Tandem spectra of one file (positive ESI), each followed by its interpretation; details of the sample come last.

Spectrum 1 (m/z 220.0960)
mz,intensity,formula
220.096,53,C12H14NO3+ (precursor)
185.118,11,
167.107,9,
165.091,10,C10H13O2+ (C2HNO lost)
139.112,9,
134.096,10,C9H12N+ (C3H2O3 lost)
121.101,13,C9H13+ (C3HNO3 lost)
117.070,100,C9H9+
91.055,23,C7H7+
81.070,7,C6H9+
ID: The ion is C12H14NO3+. Confidence 1.00. Elutes at 455 s.

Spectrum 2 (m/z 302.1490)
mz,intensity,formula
285.080,5,
284.138,5,C16H18N3O2+ (H2O lost)
250.109,7,
191.118,5,C11H15N2O+
174.091,40,C11H12NO+
157.084,7,
156.080,100,C11H10N+
132.102,5,C6H14NO2+
130.065,76,C9H8N+
106.086,5,C4H12NO2+
ID: Likely formula C16H19N3O3 ([M+H]+, ion C16H20N3O3+). Confidence 0.82. Elutes at 457 s.

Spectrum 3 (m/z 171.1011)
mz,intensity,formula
171.100,54,C9H15O3+ (precursor)
153.091,84,C9H13O2+ (H2O lost)
135.117,43,
125.096,100,C8H13O+ (CH2O2 lost)
111.044,44,C6H7O2+ (C3H8O lost)
109.101,91,C8H13+ (CH2O3 lost)
107.086,94,C8H11+ (CH2O2 + H2O lost)
95.086,70,C7H11+ (C2H4O3 lost)
93.070,54,C7H9+ (C2H6O3 lost)
69.071,87,C5H9+
ID: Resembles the [M+H]+ spectrum of 6-[(2Z)-pent-2-en-1-yl]oxan-2-one (CCC=CCC1CCCC(=O)O1, m/z 169.1223); the precursor differs by +O -CH2. Formula C9H14O3, [M+H]+. Treat the relationship as a lead only. Elutes at 458 s.

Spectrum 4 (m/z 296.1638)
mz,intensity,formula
278.119,12,
266.124,10,
265.122,100,C18H17O2+ (CH5N lost)
250.098,34,C17H14O2+•
234.103,14,C17H14O+•
197.116,17,
179.107,9,C11H15O2+
158.053,6,
157.050,6,
149.023,15,
ID: The ion is C19H22NO2+. Confidence 1.00. Elutes at 458 s.

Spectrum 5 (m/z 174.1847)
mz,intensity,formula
174.185,100,C10H24NO+ (precursor)
156.174,14,C10H22N+ (H2O lost)
139.075,6,
129.070,11,
97.101,20,C7H13+ (C3H11NO lost)
97.065,6,
83.086,40,C6H11+ (C4H13NO lost)
69.070,31,C5H9+
57.070,4,C4H9+
55.055,19,C4H7+
ID: Likely formula C10H23NO ([M+H]+, ion C10H24NO+). Confidence 0.95. Elutes at 459 s.

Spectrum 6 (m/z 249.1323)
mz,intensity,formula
195.101,60,C11H15O3+ (3 H2O lost)
187.075,35,
177.090,61,C11H13O2+ (H8O4 lost)
167.106,100,C10H15O2+ (CH6O4 lost)
161.096,67,
159.080,86,C11H11O+ (H10O5 lost)
149.096,98,C10H13O+
131.085,53,C10H11+
121.101,89,C9H13+
107.086,38,C8H11+
ID: Likely formula C11H20O6 ([M+H]+, ion C11H21O6+). Confidence 0.99. Elutes at 460 s.
Possible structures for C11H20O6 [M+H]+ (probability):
  2,3-dihydroxyundecanedioic acid, O=C(O)CCCCCCCC(O)C(O)C(=O)O, p=0.15
  other, p=0.85

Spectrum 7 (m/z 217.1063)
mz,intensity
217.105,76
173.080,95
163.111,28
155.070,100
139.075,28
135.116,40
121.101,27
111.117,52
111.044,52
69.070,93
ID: Not annotated. Elutes at 461 s.

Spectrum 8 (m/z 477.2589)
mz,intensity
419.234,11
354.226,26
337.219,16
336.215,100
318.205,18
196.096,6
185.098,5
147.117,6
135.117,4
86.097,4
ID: Unknown. Elutes at 462 s.

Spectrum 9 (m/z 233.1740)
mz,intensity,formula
217.106,88,
173.080,41,
153.091,37,C9H13O2+ (C3H12O2 lost)
151.112,29,C10H15O+ (C2H10O3 lost)
135.117,39,C10H15+ (C2H10O4 lost)
133.101,47,C10H13+
109.101,29,C8H13+
101.060,30,C5H9O2+
95.086,37,C7H11+
81.070,100,C6H9+
ID: Likely formula C12H24O4 ([M+H]+, ion C12H25O4+). Confidence 0.91. Elutes at 463 s.

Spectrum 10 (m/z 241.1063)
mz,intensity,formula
223.095,36,C12H15O4+ (H2O lost)
177.091,18,C11H13O2+ (CH2O2 + H2O lost)
159.117,15,
153.018,100,C7H5O4+ (C5H12O lost)
147.080,25,C10H11O+ (C2H6O4 lost)
145.101,23,C11H13+ (CH4O5 lost)
119.049,12,C8H7O+
117.070,17,C9H9+
103.076,13,C5H11O2+
59.050,16,C3H7O+
ID: Likely formula C12H16O5 ([M+H]+, ion C12H17O5+). Confidence 0.95. Elutes at 463 s.

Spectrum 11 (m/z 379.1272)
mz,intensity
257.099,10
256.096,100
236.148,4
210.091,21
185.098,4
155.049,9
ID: Not annotated. Elutes at 463 s.

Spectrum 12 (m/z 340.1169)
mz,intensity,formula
340.116,29,C19H18NO5+ (precursor)
309.112,7,
294.087,6,
278.093,7,
277.108,5,
276.101,13,C18H14NO2+ (CH2O2 + H2O lost)
265.086,7,C17H13O3+ (C2H5NO2 lost)
236.078,10,
235.075,100,C16H11O2+
114.091,3,
ID: The ion is C19H18NO5+. Confidence 0.96. Elutes at 464 s.

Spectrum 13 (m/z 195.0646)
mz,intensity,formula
195.065,11,C10H11O4+ (precursor)
177.090,16,
177.054,11,C10H9O3+ (H2O lost)
165.091,10,
151.075,10,C9H11O2+ (CO2 lost)
149.096,8,
135.044,100,C8H7O2+ (C2H4O2 lost)
121.065,11,C8H9O+ (C2H2O3 lost)
93.070,8,C7H9+
89.060,17,
ID: Likely formula C10H10O4 ([M+H]+, ion C10H11O4+). Confidence 0.90. Elutes at 465 s.
Possible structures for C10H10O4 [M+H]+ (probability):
  CC(=O)Oc1c(C)cccc1C(=O)O, p=0.07
  Piperonyl acetate, CC(=O)OCc1ccc2c(c1)OCO2, p=0.04
  other, p=0.89

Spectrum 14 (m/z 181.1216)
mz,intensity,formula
181.121,68,C11H17O2+ (precursor)
163.132,28,
163.111,49,C11H15O+ (H2O lost)
135.116,47,C10H15+ (CH2O2 lost)
121.101,76,C9H13+ (C2H4O2 lost)
111.968,26,
107.086,35,C8H11+ (C3H6O2 lost)
107.070,48,
93.070,33,C7H9+ (C4H8O2 lost)
89.060,100,
ID: The ion is C11H17O2+. Confidence 1.00. Elutes at 465 s.

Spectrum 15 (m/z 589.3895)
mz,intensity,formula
284.160,17,C13H22N3O4+
271.200,70,C14H27N2O3+
270.217,32,C14H28N3O2+
254.174,23,C14H24NO3+
184.169,15,C11H22NO+
174.185,12,C10H24NO+
171.076,10,C7H11N2O3+
161.091,8,C6H13N2O3+
156.174,10,C10H22N+
86.097,100,C5H12N+
ID: Likely formula C27H52N6O8 ([M+H]+, ion C27H53N6O8+). Confidence 0.90. Elutes at 465 s.

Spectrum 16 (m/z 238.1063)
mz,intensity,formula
220.096,44,C12H14NO3+ (H2O lost)
178.086,49,C10H12NO2+ (C2H4O2 lost)
175.075,26,C11H11O2+ (CH5NO2 lost)
163.075,36,C10H11O2+ (C2H5NO2 lost)
145.102,13,C11H13+ (CH3NO4 lost)
117.070,100,C9H9+
105.034,31,C7H5O+
91.054,31,C7H7+
85.065,30,C5H9O+
59.050,14,C3H7O+
ID: The ion is C12H16NO4+. Confidence 1.00. Elutes at 468 s.

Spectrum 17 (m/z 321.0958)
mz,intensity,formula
321.095,62,C16H17O7+ (precursor)
303.085,66,C16H15O6+ (H2O lost)
285.075,100,C16H13O5+ (2 H2O lost)
277.070,51,C14H13O6+ (C2H4O lost)
259.059,93,C14H11O5+ (C2H6O2 lost)
257.080,17,C15H13O4+ (CH2O2 + H2O lost)
219.028,33,C11H7O5+
193.049,82,C10H9O4+
175.039,31,C10H7O3+
93.034,14,C6H5O+
ID: Likely formula C16H16O7 ([M+H]+, ion C16H17O7+). Confidence 0.98. Elutes at 470 s.

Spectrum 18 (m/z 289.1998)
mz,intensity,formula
253.180,64,C15H25O3+ (2 H2O lost)
235.169,100,C15H23O2+ (3 H2O lost)
217.158,51,C15H21O+ (H8O4 lost)
193.158,49,C13H21O+ (C2H8O4 lost)
189.163,46,C14H21+
153.127,56,C10H17O+
147.116,72,C11H15+
119.085,90,C9H11+
109.101,100,C8H13+
107.086,57,C8H11+
ID: Likely formula C15H28O5 ([M+H]+, ion C15H29O5+). Confidence 0.92. Elutes at 471 s.

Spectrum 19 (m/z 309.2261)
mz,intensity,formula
291.156,6,
245.154,12,
237.112,5,
227.142,10,
107.086,5,C8H11+
101.060,5,C5H9O2+
84.960,4,
81.070,9,C6H9+
59.050,100,C3H7O+
57.034,4,C3H5O+
ID: Likely formula C15H32O6 ([M+H]+, ion C15H33O6+). Class: Organooxygen compounds. Confidence 0.91. Elutes at 471 s.

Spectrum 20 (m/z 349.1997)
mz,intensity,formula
349.200,9,C20H29O5+ (precursor)
331.188,13,
290.182,12,
289.179,100,C18H25O3+ (C2H4O2 lost)
271.168,9,
250.116,8,
249.111,28,C14H17O4+
243.173,40,C17H23O+
225.163,25,C17H21+
95.086,9,C7H11+
ID: The ion is C20H29O5+. Confidence 1.00. Elutes at 471 s.

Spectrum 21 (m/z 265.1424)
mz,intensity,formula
265.141,56,C15H21O4+ (precursor)
219.137,64,C14H19O2+ (CH2O2 lost)
133.101,61,C10H13+
119.085,68,C9H11+
109.101,100,C8H13+
105.070,66,C8H9+
101.060,61,C5H9O2+
99.044,56,C5H7O2+
95.085,56,C7H11+
74.060,83,
ID: Likely formula C15H20O4 ([M+H]+, ion C15H21O4+). Confidence 0.92. Elutes at 472 s.

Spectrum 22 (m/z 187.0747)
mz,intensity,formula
187.074,20,C12H11O2+ (precursor)
170.117,37,
169.064,75,C12H9O+ (H2O lost)
143.085,25,C11H11+ (CO2 lost)
141.069,100,C11H9+ (CH2O2 lost)
128.062,25,C10H8+•
123.080,20,
109.101,32,
95.086,22,
81.070,24,
ID: Likely formula C12H10O2 ([M+H]+, ion C12H11O2+). Confidence 0.91. Elutes at 473 s.

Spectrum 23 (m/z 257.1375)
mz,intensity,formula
221.116,69,
203.106,72,C13H15O2+ (3 H2O lost)
175.111,100,C12H15O+ (CH6O4 lost)
157.101,40,C12H13+
137.059,40,C8H9O2+
133.101,30,C10H13+
131.085,33,C10H11+
119.085,39,C9H11+
95.086,34,C7H11+
81.070,35,C6H9+
ID: The ion is C13H21O5+. Confidence 1.00. Elutes at 473 s.

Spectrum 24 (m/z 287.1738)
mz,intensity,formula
256.132,55,C16H18NO2+ (CH5N lost)
238.122,13,C16H16NO+ (CH7NO lost)
200.143,100,C14H18N+ (C3H5NO2 lost)
200.070,25,C12H10NO2+ (C5H13N lost)
196.111,43,C14H14N+ (C3H9NO2 lost)
158.096,24,C11H12N+
156.080,13,C11H10N+
144.080,13,C10H10N+
119.085,25,C9H11+
69.070,16,C5H9+
ID: Likely formula C17H22N2O2 ([M+H]+, ion C17H23N2O2+). Confidence 0.97. Elutes at 473 s.
Possible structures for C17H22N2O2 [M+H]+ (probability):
  CNC(Cc1c[nH]c2cccc(CC=C(C)C)c12)C(=O)O, p=0.27
  CC(C)=CCC12CC(C(=O)O)N(C)C1Nc1ccccc12 (in silico), p=0.05
  other, p=0.68

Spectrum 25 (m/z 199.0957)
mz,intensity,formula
181.085,17,C10H13O3+ (H2O lost)
135.080,100,C9H11O+ (CH2O2 + H2O lost)
125.023,55,C6H5O3+ (C4H10O lost)
121.101,10,C9H13+ (CH2O4 lost)
117.070,26,C9H9+ (CH6O4 lost)
111.117,20,C8H15+ (C2O4 lost)
107.086,18,C8H11+ (C2H4O4 lost)
93.070,15,C7H9+
74.097,15,
69.070,50,C5H9+
ID: Likely formula C10H14O4 ([M+H]+, ion C10H15O4+). Confidence 0.94. Elutes at 474 s.

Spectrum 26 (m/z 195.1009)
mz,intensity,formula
195.101,51,C11H15O3+ (precursor)
177.091,89,C11H13O2+ (H2O lost)
177.054,49,
149.096,98,C10H13O+ (CH2O2 lost)
135.117,56,
135.043,78,C8H7O2+ (C3H8O lost)
131.085,56,C10H11+ (CH2O2 + H2O lost)
107.086,72,C8H11+ (C3H4O3 lost)
93.070,51,C7H9+
89.060,100,
ID: The ion is C11H15O3+. Confidence 0.99. Elutes at 475 s.

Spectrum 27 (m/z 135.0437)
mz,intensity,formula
135.044,100,C8H7O2+ (precursor)
107.086,2,
107.049,2,C7H7O+ (CO lost)
95.049,20,
93.070,1,
92.026,1,
89.060,3,
79.055,7,C6H7+ (C2O2 lost)
77.039,5,C6H5+ (C2H2O2 lost)
73.065,16,
ID: The ion is C8H7O2+. Confidence 1.00. Elutes at 475 s.

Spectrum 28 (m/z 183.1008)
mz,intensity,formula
183.101,5,C10H15O3+ (precursor)
166.094,7,
165.091,100,C10H13O2+ (H2O lost)
141.958,3,
138.099,5,
137.096,78,C9H13O+ (CH2O2 lost)
113.964,10,
109.101,17,C8H13+ (C2H2O3 lost)
98.984,3,
69.034,7,C4H5O+
ID: Likely formula C10H14O3 ([M+H]+, ion C10H15O3+). Confidence 0.94. Elutes at 476 s.

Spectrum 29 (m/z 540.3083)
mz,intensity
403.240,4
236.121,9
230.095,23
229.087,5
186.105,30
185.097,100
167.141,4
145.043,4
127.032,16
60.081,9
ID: No annotation. Elutes at 476 s.

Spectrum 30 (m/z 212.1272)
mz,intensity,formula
194.053,14,
193.049,19,
177.091,100,C11H13O2+ (H2O + NH3 lost)
167.106,24,C10H15O2+ (CH3NO lost)
165.054,29,
149.096,18,C10H13O+ (CH5NO2 lost)
149.059,16,C9H9O2+ (C2H9NO lost)
147.116,25,
131.085,22,C10H11+ (CH7NO3 lost)
107.086,34,C8H11+
ID: Likely formula C11H14O3 ([M+NH4]+, ion C11H18NO3+). Confidence 0.98. Elutes at 476 s.

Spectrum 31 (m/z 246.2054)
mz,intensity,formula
228.195,30,C13H26NO2+ (H2O lost)
210.185,73,C13H24NO+ (2 H2O lost)
141.090,25,
133.100,17,C10H13+
113.096,54,C7H13O+
109.101,26,C8H13+
97.101,17,C7H13+
95.086,100,C7H11+
88.112,78,
71.086,15,C5H11+
ID: The ion is C13H28NO3+. Confidence 1.00. Elutes at 476 s.

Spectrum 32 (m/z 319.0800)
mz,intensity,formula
319.080,17,C16H15O7+ (precursor)
301.069,63,C16H13O6+ (H2O lost)
259.059,89,C14H11O5+ (C2H4O2 lost)
231.064,62,C13H11O4+ (C3H4O3 lost)
193.049,82,C10H9O4+
191.070,21,C11H11O3+
177.054,28,C10H9O3+
175.038,18,C10H7O3+
167.033,22,C8H7O4+
151.039,100,C8H7O3+
ID: The ion is C16H15O7+. This ion alone may not settle the call. Confidence 0.90. Elutes at 476 s.

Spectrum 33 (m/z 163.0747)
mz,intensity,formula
163.075,68,C10H11O2+ (precursor)
145.064,7,C10H9O+ (H2O lost)
135.044,100,C8H7O2+ (C2H4 lost)
119.085,6,C9H11+ (CO2 lost)
105.033,11,C7H5O+ (C3H6O lost)
91.054,69,C7H7+ (C3H4O2 lost)
89.060,28,
83.086,6,
57.071,16,
55.055,8,C4H7+
ID: The ion is C10H11O2+. Confidence 1.00. Elutes at 477 s.

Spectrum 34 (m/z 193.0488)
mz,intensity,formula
193.049,36,C10H9O4+ (precursor)
175.111,9,
165.054,100,C9H9O3+ (CO lost)
147.116,20,
135.044,31,C8H7O2+ (C2H2O2 lost)
133.101,15,
133.064,7,
119.049,11,C8H7O+ (C2H2O3 lost)
105.070,10,C8H9+ (C2O4 lost)
59.050,12,
ID: The ion is C10H9O4+. Confidence 1.00. Elutes at 477 s.

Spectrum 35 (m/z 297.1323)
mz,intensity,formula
280.104,59,
261.111,55,
237.112,84,C13H17O4+ (C2H4O2 lost)
233.117,82,C14H17O3+ (CH2O2 + H2O lost)
219.101,85,C13H15O3+ (C2H6O3 lost)
191.106,100,C12H15O2+
173.096,67,C12H13O+
161.059,79,C10H9O2+
149.023,69,C8H5O3+
133.065,53,C9H9O+
ID: Likely formula C15H20O6 ([M+H]+, ion C15H21O6+). Confidence 0.93. Elutes at 478 s.
Possible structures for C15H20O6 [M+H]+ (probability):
  Cyclocalopin A, CC1=CCC2(C(O)C1=O)C1C(C)COC(=O)C1OC2(C)O, p=0.42
  CC1C(=O)CC2C(C)C(=O)OC3OC4(C)CCC1C32OO4, p=0.05
  other, p=0.53

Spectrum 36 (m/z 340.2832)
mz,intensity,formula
305.138,8,
277.145,10,
260.137,7,
259.133,35,
241.121,8,
231.137,9,
95.086,7,C7H11+
88.076,100,C4H10NO+
81.070,7,C6H9+
59.050,11,C3H7O+
ID: The ion is C20H38NO3+. Confidence 0.98. Elutes at 479 s.

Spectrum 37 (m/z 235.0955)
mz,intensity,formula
235.096,100,C13H15O4+ (precursor)
217.107,10,
217.086,6,C13H13O3+ (H2O lost)
193.049,4,C10H9O4+ (C3H6 lost)
192.073,4,
191.070,64,C11H11O3+ (C2H4O lost)
173.081,8,
161.132,5,
159.065,8,C7H11O4+ (C6H4 lost)
101.060,5,C5H9O2+
ID: The ion is C13H15O4+. Confidence 1.00. Elutes at 479 s.

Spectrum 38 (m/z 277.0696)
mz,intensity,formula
277.070,39,C14H13O6+ (precursor)
260.063,10,
259.059,100,C14H11O5+ (H2O lost)
231.064,11,C13H11O4+ (CH2O2 lost)
217.049,10,C12H9O4+ (C2H4O2 lost)
175.038,58,C10H7O3+
167.106,8,
157.049,37,C7H9O4+
129.018,8,C5H5O4+
115.039,8,C5H7O3+
ID: Likely formula C14H12O6 ([M+H]+, ion C14H13O6+). Confidence 0.92. Elutes at 480 s.

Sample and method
Organisms in the study include: Bacteria, Fungi
Mass spectrometer: Q Exactive Plus
Material: building material coupon swab
Setting: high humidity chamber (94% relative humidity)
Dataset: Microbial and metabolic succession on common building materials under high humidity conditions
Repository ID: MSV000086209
